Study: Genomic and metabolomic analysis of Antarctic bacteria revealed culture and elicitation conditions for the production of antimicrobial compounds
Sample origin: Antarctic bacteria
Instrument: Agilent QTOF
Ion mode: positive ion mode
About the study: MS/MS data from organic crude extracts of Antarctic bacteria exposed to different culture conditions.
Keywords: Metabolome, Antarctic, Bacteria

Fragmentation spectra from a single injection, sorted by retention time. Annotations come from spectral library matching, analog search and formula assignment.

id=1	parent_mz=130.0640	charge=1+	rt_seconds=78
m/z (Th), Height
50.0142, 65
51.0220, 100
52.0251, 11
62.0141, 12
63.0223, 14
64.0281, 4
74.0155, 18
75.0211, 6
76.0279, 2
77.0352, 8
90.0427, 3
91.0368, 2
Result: Level 2: Quinoline | C9H7N | [M+H]+ | c1ccc2ncccc2c1. Class: Organoheterocyclic compounds / Quinolines and derivatives.
Fragment ions: 51.0220 = C4H3+ loss of C5H5N; 63.0223 = C5H3+ loss of C4H5N

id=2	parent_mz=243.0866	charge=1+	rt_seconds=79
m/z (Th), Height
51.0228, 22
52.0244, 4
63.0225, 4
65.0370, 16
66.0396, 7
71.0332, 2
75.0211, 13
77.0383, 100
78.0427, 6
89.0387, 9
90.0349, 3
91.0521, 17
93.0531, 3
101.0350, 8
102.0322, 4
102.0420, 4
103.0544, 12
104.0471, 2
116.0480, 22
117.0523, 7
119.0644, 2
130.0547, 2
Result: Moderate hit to lumichrome, c1(C)cc2nc3nc(O)nc(O)c3nc2cc1C; C12H10N4O2 as [M+H]+. The formula is firmer than the structure. (Organoheterocyclic compounds / Pteridines and derivatives).
Fragment ions: 51.0228 = C4H3+ loss of C8H8N4O2; 63.0225 = C5H3+ loss of C7H8N4O2; 65.0370 = C5H5+ loss of C7H6N4O2; 77.0383 = C6H5+ loss of C6H6N4O2; 89.0387 = C7H5+ loss of C5H6N4O2; 90.0349 = C6H4N+ loss of C6H7N3O2; 101.0350 = C3H5N2O2+ loss of C9H6N2; 102.0322 = C7H4N+ loss of C5H7N3O2; 103.0544 = C8H7+ loss of C4H4N4O2; 116.0480 = C8H6N+ loss of C4H5N3O2

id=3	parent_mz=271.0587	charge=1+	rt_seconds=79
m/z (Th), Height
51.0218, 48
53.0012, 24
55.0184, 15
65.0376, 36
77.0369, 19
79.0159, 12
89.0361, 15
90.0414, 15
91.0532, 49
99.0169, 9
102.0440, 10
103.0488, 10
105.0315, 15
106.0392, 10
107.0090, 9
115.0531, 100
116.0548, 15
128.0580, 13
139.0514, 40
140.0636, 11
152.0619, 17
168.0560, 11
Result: The ion is C15H11O5+.
Fragment ions: 51.0218 = C4H3+; 53.0012 = C3HO+; 55.0184 = C3H3O+; 65.0376 = C5H5+; 77.0369 = C6H5+ loss of C9H6O5; 91.0532 = C7H7+ loss of C8H4O5; 115.0531 = C9H7+ loss of C6H4O5

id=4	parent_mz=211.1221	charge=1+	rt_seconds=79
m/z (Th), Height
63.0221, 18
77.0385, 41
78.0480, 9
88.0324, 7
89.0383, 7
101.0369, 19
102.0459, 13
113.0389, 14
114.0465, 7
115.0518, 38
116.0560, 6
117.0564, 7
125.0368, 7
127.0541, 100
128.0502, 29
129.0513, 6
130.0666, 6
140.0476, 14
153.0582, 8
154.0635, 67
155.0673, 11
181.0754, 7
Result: C14H15N2+; most likely C14H14N2 as [M+H]+. No structure assigned.
Ranked candidates for C14H14N2 [M+H]+: 1-propyl-9H-pyrido[3,4-b]indole, CCCc1nccc2c1[nH]c1ccccc12, p=41%; something else, p=59%
Fragment ions: 63.0221 = C5H3+ loss of C9H12N2; 77.0385 = C6H5+ loss of C8H10N2; 89.0383 = C7H5+ loss of C7H10N2; 101.0369 = C8H5+ loss of C6H10N2; 113.0389 = C9H5+ loss of C5H10N2; 127.0541 = C10H7+ loss of C4H8N2; 128.0502 = C9H6N+ loss of C5H9N; 140.0476 = C10H6N+ loss of C4H9N; 154.0635 = C11H8N+ loss of C3H7N; 181.0754 = C12H9N2+ loss of C2H6

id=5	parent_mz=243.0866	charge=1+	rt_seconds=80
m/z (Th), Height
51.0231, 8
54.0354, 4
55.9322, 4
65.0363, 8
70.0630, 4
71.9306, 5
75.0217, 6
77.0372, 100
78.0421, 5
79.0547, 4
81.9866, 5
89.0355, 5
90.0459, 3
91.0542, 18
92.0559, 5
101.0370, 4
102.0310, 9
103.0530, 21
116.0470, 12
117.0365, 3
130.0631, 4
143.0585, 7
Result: Formula C12H10N4O2, ion [M+H]+. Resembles lumichrome (Cc1cc2nc3nc(O)nc(O)c3nc2cc1C) but not peak for peak; possibly an isomer.
Fragment ions: 51.0231 = C4H3+ loss of C8H8N4O2; 77.0372 = C6H5+ loss of C6H6N4O2; 89.0355 = C2H5N2O2+ loss of C10H6N2; 91.0542 = C7H7+ loss of C5H4N4O2; 101.0370 = C8H5+ loss of C4H6N4O2; 103.0530 = C8H7+ loss of C4H4N4O2; 130.0631 = C9H8N+ loss of C3H3N3O2; 143.0585 = C9H7N2+ loss of C3H4N2O2

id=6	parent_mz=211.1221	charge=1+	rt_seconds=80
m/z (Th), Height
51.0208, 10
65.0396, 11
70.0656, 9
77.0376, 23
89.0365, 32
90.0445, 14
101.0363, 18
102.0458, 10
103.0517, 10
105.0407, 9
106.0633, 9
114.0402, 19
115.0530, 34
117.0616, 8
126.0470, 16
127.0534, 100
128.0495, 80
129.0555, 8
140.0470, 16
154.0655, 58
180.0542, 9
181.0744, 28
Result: C14H15N2+; most likely C14H14N2 as [M+H]+. No structure assigned.
Ranked candidates for C14H14N2 [M+H]+: 1-propyl-9H-pyrido[3,4-b]indole, CCCc1nccc2c1[nH]c1ccccc12, p=41%; something else, p=59%
Fragment ions: 65.0396 = C5H5+ loss of C9H10N2; 70.0656 = C4H8N+ loss of C10H7N; 77.0376 = C6H5+ loss of C8H10N2; 106.0633 = C7H8N+ loss of C7H7N; 115.0530 = C9H7+ loss of C5H8N2; 127.0534 = C10H7+ loss of C4H8N2; 128.0495 = C9H6N+ loss of C5H9N; 154.0655 = C11H8N+ loss of C3H7N; 181.0744 = C12H9N2+ loss of C2H6

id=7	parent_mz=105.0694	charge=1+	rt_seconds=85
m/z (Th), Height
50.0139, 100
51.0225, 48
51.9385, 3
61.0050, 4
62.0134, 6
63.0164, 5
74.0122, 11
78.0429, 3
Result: The ion is C8H9+.
Fragment ions: 51.0225 = C4H3+ loss of C4H6

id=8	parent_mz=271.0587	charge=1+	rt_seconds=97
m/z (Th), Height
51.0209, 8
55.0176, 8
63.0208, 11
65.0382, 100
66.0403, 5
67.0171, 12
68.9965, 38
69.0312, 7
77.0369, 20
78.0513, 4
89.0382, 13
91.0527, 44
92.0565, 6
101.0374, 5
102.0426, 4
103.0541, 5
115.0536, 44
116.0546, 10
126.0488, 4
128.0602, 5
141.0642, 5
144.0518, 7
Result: The ion is C15H11O5+.
Fragment ions: 55.0176 = C3H3O+; 65.0382 = C5H5+; 67.0171 = C4H3O+; 68.9965 = C3HO2+; 77.0369 = C6H5+ loss of C9H6O5; 89.0382 = C7H5+ loss of C8H6O5; 91.0527 = C7H7+ loss of C8H4O5; 101.0374 = C8H5+ loss of C7H6O5; 103.0541 = C8H7+ loss of C7H4O5; 115.0536 = C9H7+ loss of C6H4O5

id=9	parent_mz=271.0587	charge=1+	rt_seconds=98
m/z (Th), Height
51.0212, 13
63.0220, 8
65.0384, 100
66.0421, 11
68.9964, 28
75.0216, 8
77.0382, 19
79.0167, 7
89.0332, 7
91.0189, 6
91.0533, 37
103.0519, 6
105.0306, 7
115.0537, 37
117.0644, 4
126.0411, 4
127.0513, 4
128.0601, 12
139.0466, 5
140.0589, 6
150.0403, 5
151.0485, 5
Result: The ion is C15H11O5+.
Fragment ions: 51.0212 = C4H3+; 63.0220 = C5H3+; 65.0384 = C5H5+; 68.9964 = C3HO2+; 77.0382 = C6H5+ loss of C9H6O5; 79.0167 = C5H3O+ loss of C10H8O4; 91.0533 = C7H7+ loss of C8H4O5; 115.0537 = C9H7+ loss of C6H4O5

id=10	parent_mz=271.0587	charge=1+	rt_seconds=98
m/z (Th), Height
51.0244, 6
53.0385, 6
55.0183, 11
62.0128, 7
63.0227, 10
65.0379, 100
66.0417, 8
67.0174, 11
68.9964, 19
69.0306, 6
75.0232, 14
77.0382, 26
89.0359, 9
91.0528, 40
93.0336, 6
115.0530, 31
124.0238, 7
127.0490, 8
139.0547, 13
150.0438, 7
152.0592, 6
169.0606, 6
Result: The ion is C15H11O5+.
Fragment ions: 51.0244 = C4H3+; 53.0385 = C4H5+; 55.0183 = C3H3O+; 63.0227 = C5H3+; 65.0379 = C5H5+; 67.0174 = C4H3O+; 68.9964 = C3HO2+; 77.0382 = C6H5+ loss of C9H6O5; 91.0528 = C7H7+ loss of C8H4O5; 93.0336 = C6H5O+ loss of C9H6O4; 115.0530 = C9H7+ loss of C6H4O5; 139.0547 = C11H7+ loss of C4H4O5

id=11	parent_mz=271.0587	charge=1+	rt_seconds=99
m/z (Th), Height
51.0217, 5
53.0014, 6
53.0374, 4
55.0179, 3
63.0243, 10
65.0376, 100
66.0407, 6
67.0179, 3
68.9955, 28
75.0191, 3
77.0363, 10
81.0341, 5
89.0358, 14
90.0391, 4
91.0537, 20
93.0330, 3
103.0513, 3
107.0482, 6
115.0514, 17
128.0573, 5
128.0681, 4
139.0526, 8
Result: The ion is C15H11O5+.
Fragment ions: 51.0217 = C4H3+; 53.0014 = C3HO+; 53.0374 = C4H5+; 63.0243 = C5H3+; 65.0376 = C5H5+; 68.9955 = C3HO2+; 81.0341 = C5H5O+ loss of C10H6O4; 91.0537 = C7H7+ loss of C8H4O5; 107.0482 = C7H7O+ loss of C8H4O4; 139.0526 = C11H7+ loss of C4H4O5

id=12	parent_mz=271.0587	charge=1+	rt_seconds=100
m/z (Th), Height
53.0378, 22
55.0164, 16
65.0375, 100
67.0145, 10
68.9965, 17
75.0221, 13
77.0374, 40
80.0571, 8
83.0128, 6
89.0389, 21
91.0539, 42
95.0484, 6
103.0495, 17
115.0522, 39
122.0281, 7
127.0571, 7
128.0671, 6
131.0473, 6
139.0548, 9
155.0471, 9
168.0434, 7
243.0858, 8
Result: The ion is C15H11O5+.
Fragment ions: 53.0378 = C4H5+; 55.0164 = C3H3O+; 65.0375 = C5H5+; 68.9965 = C3HO2+; 77.0374 = C6H5+ loss of C9H6O5; 83.0128 = C4H3O2+ loss of C11H8O3; 89.0389 = C7H5+ loss of C8H6O5; 91.0539 = C7H7+ loss of C8H4O5; 131.0473 = C9H7O+ loss of C6H4O4; 139.0548 = C11H7+ loss of C4H4O5; 155.0471 = C11H7O+ loss of C4H4O4

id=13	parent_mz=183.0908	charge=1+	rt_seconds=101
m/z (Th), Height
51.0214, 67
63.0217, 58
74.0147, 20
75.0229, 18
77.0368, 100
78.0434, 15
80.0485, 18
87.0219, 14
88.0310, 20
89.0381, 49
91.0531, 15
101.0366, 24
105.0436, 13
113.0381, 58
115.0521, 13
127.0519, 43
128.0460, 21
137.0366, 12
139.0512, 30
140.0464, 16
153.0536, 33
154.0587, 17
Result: C12H11N2+; most likely C12H10N2 as [M+H]+. No structure assigned.
Ranked candidates for C12H10N2 [M+H]+: 5,10-dihydrophenazine, c1ccc2c(c1)Nc1ccccc1N2, p=7%; 9H-carbazol-3-amine, Nc1ccc2[nH]c3ccccc3c2c1, p=5%; something else, p=88%
Fragment ions: 51.0214 = C4H3+ loss of C8H8N2; 63.0217 = C5H3+ loss of C7H8N2; 77.0368 = C6H5+ loss of C6H6N2; 80.0485 = C5H6N+ loss of C7H5N; 89.0381 = C7H5+ loss of C5H6N2; 91.0531 = C7H7+ loss of C5H4N2; 101.0366 = C8H5+ loss of C4H6N2; 105.0436 = C6H5N2+ loss of C6H6; 113.0381 = C9H5+ loss of C3H6N2

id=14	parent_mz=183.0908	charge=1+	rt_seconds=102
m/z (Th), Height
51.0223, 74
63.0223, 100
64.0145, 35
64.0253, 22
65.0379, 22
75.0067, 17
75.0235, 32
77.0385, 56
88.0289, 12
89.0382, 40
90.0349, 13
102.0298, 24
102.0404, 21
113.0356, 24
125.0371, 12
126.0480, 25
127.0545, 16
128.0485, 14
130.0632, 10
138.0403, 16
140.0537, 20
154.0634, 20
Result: C12H11N2+; most likely C12H10N2 as [M+H]+. No structure assigned.
Ranked candidates for C12H10N2 [M+H]+: 5,10-dihydrophenazine, c1ccc2c(c1)Nc1ccccc1N2, p=7%; 9H-carbazol-3-amine, Nc1ccc2[nH]c3ccccc3c2c1, p=5%; something else, p=88%
Fragment ions: 51.0223 = C4H3+ loss of C8H8N2; 63.0223 = C5H3+ loss of C7H8N2; 65.0379 = C5H5+ loss of C7H6N2; 77.0385 = C6H5+ loss of C6H6N2; 89.0382 = C7H5+ loss of C5H6N2; 90.0349 = C6H4N+ loss of C6H7N; 127.0545 = C10H7+ loss of C2H4N2; 128.0485 = C9H6N+ loss of C3H5N; 130.0632 = C9H8N+ loss of C3H3N; 154.0634 = C11H8N+ loss of CH3N

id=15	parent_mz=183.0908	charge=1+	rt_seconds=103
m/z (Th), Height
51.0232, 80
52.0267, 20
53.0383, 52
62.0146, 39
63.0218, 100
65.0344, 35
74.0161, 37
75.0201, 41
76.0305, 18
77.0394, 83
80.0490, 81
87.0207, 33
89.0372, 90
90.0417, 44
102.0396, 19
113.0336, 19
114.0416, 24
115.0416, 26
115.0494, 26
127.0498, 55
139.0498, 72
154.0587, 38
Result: C12H11N2+; most likely C12H10N2 as [M+H]+. No structure assigned.
Ranked candidates for C12H10N2 [M+H]+: 5,10-dihydrophenazine, c1ccc2c(c1)Nc1ccccc1N2, p=7%; 9H-carbazol-3-amine, Nc1ccc2[nH]c3ccccc3c2c1, p=5%; something else, p=88%
Fragment ions: 51.0232 = C4H3+ loss of C8H8N2; 53.0383 = C4H5+ loss of C8H6N2; 63.0218 = C5H3+ loss of C7H8N2; 77.0394 = C6H5+ loss of C6H6N2; 80.0490 = C5H6N+ loss of C7H5N; 89.0372 = C7H5+ loss of C5H6N2

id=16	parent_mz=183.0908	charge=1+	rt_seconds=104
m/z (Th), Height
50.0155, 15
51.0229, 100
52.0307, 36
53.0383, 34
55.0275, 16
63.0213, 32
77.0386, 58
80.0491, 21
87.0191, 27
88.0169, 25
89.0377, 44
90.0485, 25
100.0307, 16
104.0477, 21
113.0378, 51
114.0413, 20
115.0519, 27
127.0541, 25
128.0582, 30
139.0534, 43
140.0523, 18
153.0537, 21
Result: C12H11N2+; most likely C12H10N2 as [M+H]+. No structure assigned.
Fragment ions: 51.0229 = C4H3+ loss of C8H8N2; 53.0383 = C4H5+ loss of C8H6N2; 55.0275 = C2H3N2+ loss of C10H8; 63.0213 = C5H3+ loss of C7H8N2; 77.0386 = C6H5+ loss of C6H6N2; 80.0491 = C5H6N+ loss of C7H5N; 89.0377 = C7H5+ loss of C5H6N2; 104.0477 = C7H6N+ loss of C5H5N; 113.0378 = C9H5+ loss of C3H6N2; 127.0541 = C10H7+ loss of C2H4N2; 139.0534 = C11H7+ loss of CH4N2

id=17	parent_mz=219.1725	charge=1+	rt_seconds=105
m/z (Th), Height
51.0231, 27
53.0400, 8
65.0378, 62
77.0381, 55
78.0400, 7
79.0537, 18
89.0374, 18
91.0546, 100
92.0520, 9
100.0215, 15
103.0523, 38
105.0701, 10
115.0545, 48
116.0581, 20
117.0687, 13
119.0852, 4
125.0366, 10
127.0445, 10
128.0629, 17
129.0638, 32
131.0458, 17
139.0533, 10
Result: The ion is C15H23O+.
Fragment ions: 51.0231 = C4H3+ loss of C11H20O; 53.0400 = C4H5+ loss of C11H18O; 65.0378 = C5H5+ loss of C10H18O; 77.0381 = C6H5+ loss of C9H18O; 79.0537 = C6H7+ loss of C9H16O; 89.0374 = C7H5+ loss of C8H18O; 91.0546 = C7H7+ loss of C8H16O; 103.0523 = C8H7+ loss of C7H16O; 105.0701 = C8H9+ loss of C7H14O; 115.0545 = C9H7+ loss of C6H16O; 117.0687 = C9H9+ loss of C6H14O

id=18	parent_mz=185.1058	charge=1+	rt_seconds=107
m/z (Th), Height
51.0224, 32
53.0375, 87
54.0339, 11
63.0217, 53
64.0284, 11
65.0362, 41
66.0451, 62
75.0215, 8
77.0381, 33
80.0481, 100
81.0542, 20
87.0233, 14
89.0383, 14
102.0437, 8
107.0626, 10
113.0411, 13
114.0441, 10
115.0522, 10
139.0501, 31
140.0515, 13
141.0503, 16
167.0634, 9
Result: C12H13N2+; most likely C12H12N2 as [M+H]+. No structure assigned.
Fragment ions: 51.0224 = C4H3+ loss of C8H10N2; 53.0375 = C4H5+ loss of C8H8N2; 54.0339 = C3H4N+ loss of C9H9N; 63.0217 = C5H3+ loss of C7H10N2; 77.0381 = C6H5+ loss of C6H8N2; 80.0481 = C5H6N+ loss of C7H7N; 89.0383 = C7H5+ loss of C5H8N2; 115.0522 = C9H7+ loss of C3H6N2

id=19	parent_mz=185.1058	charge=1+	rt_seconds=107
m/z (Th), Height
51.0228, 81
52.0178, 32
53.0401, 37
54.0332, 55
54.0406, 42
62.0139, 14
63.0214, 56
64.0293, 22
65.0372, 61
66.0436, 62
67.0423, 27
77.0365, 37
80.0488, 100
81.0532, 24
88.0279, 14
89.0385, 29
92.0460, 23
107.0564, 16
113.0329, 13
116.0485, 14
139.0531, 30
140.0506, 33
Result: C12H13N2+; most likely C12H12N2 as [M+H]+. No structure assigned.
Fragment ions: 51.0228 = C4H3+ loss of C8H10N2; 52.0178 = C3H2N+ loss of C9H11N; 54.0332 = C3H4N+ loss of C9H9N; 63.0214 = C5H3+ loss of C7H10N2; 65.0372 = C5H5+ loss of C7H8N2; 80.0488 = C5H6N+ loss of C7H7N; 89.0385 = C7H5+ loss of C5H8N2; 116.0485 = C8H6N+ loss of C4H7N; 139.0531 = C11H7+ loss of CH6N2; 140.0506 = C10H6N+ loss of C2H7N

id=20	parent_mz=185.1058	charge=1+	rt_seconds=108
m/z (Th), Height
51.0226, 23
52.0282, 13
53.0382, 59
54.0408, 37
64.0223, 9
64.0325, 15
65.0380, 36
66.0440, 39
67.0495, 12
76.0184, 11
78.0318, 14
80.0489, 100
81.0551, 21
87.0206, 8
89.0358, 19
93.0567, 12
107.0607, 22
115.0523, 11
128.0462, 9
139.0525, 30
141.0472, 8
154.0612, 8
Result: C12H13N2+; most likely C12H12N2 as [M+H]+. No structure assigned.
Fragment ions: 51.0226 = C4H3+ loss of C8H10N2; 53.0382 = C4H5+ loss of C8H8N2; 65.0380 = C5H5+ loss of C7H8N2; 80.0489 = C5H6N+ loss of C7H7N; 107.0607 = C6H7N2+ loss of C6H6; 115.0523 = C9H7+ loss of C3H6N2; 139.0525 = C11H7+ loss of CH6N2

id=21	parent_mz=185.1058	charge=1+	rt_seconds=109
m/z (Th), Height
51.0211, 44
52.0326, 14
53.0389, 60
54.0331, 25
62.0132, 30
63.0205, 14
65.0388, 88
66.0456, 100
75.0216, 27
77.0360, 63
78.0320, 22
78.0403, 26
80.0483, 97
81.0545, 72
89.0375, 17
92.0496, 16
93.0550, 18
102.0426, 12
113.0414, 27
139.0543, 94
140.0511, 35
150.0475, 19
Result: C12H13N2+; most likely C12H12N2 as [M+H]+. No structure assigned.
Fragment ions: 53.0389 = C4H5+ loss of C8H8N2; 54.0331 = C3H4N+ loss of C9H9N; 65.0388 = C5H5+ loss of C7H8N2; 78.0320 = C5H4N+ loss of C7H9N; 80.0483 = C5H6N+ loss of C7H7N; 89.0375 = C7H5+ loss of C5H8N2; 92.0496 = C6H6N+ loss of C6H7N; 139.0543 = C11H7+ loss of CH6N2

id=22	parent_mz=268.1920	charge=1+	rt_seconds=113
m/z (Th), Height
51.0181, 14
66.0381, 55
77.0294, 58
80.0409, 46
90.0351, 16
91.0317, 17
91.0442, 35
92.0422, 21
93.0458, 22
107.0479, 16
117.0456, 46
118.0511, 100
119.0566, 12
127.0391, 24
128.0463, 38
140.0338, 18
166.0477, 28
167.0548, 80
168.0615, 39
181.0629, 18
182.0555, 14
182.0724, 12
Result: No confident match or formula.

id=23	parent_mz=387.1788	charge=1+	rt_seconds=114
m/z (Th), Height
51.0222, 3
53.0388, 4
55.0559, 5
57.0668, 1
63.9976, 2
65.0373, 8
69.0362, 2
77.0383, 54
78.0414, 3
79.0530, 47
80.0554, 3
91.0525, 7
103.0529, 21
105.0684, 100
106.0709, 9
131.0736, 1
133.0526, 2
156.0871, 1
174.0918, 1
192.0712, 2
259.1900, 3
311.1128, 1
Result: Formula only (level 4): C22H26O6, [M+H]+.
Fragment ions: 65.0373 = C5H5+; 77.0383 = C6H5+; 79.0530 = C6H7+; 91.0525 = C7H7+; 103.0529 = C8H7+; 105.0684 = C8H9+

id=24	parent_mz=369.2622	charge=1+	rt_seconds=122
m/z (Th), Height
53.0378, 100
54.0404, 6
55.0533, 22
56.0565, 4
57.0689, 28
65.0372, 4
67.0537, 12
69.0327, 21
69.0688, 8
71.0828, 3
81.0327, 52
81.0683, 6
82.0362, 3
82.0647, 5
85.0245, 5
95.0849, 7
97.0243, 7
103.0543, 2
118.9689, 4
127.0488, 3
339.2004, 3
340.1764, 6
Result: The ion is C21H37O5+.
Fragment ions: 53.0378 = C4H5+; 55.0533 = C4H7+; 57.0689 = C4H9+; 67.0537 = C5H7+; 69.0327 = C4H5O+; 69.0688 = C5H9+; 81.0327 = C5H5O+; 81.0683 = C6H9+; 95.0849 = C7H11+

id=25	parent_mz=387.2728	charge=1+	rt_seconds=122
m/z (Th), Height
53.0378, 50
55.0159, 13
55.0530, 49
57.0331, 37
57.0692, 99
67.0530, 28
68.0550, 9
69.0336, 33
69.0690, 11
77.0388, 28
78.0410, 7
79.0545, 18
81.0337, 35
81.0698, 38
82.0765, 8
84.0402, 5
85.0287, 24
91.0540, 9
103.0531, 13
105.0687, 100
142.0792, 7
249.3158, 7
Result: The ion is C21H39O6+. This ion alone may not settle the call.
Fragment ions: 53.0378 = C4H5+; 55.0530 = C4H7+; 57.0331 = C3H5O+; 57.0692 = C4H9+; 67.0530 = C5H7+; 69.0336 = C4H5O+; 69.0690 = C5H9+; 77.0388 = C6H5+; 79.0545 = C6H7+; 81.0337 = C5H5O+; 81.0698 = C6H9+; 85.0287 = C4H5O2+; 91.0540 = C7H7+; 103.0531 = C8H7+; 105.0687 = C8H9+
